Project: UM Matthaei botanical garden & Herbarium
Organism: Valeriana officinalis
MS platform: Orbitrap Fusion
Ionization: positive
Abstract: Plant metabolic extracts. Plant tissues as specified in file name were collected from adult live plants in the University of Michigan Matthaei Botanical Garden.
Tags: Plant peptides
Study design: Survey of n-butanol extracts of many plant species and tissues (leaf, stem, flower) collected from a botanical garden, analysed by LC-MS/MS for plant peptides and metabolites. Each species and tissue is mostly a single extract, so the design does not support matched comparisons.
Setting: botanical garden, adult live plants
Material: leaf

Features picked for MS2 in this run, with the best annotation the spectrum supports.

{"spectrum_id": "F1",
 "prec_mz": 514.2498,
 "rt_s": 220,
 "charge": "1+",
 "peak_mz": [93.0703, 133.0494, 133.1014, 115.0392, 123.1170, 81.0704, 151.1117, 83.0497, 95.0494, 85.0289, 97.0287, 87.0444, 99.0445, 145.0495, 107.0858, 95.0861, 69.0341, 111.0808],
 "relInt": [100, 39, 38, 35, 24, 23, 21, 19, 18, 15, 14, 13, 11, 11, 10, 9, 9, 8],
 "ann": ["C7H9+", "C5H9O4+", "C10H13+", "C5H7O3+", "C9H15+", "C6H9+", "C10H15O+", "C5H7O+", "C6H7O+", "C4H5O2+", "C5H5O2+", "C4H7O2+", "C5H7O2+", "C6H9O4+", "C8H11+", "C7H11+", "C4H5O+", "C7H11O+"]}
Result: Ion C21H40NO13+, likely [M+NH4]+ of C21H36O13; structure open. Estimated probability 0.99.

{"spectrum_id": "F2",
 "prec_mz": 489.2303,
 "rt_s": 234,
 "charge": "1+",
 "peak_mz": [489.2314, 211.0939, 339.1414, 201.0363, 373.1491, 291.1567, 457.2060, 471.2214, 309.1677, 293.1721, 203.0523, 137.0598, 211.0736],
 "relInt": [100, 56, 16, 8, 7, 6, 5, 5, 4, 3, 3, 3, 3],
 "ann": ["C21H38NaO11+ (precursor)", "C9H16NaO4+", "C15H24NaO7+", "", "C15H26NaO9+", "C15H24NaO4+", "C20H34NaO10+", "C21H36NaO10+", "C15H26NaO5+", "", "", "C8H9O2+", ""]}
Result: Composition C21H38NaO11+; not identified further. Estimated probability 0.94.

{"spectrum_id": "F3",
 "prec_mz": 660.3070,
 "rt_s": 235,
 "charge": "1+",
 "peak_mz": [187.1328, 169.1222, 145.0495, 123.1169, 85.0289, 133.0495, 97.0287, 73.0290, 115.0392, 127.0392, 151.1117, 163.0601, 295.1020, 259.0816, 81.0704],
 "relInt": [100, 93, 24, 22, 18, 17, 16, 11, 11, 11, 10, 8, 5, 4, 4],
 "ann": ["C10H19O3+", "C10H17O2+", "C6H9O4+", "C9H15+", "C4H5O2+", "C5H9O4+", "C5H5O2+", "C3H5O2+", "C5H7O3+", "C6H7O3+", "C10H15O+", "C6H11O5+", "", "C11H15O7+", "C6H9+"]}
Result: Ion C27H50NO17+, likely [M+NH4]+ of C27H46O17; structure open. Estimated probability 0.98.
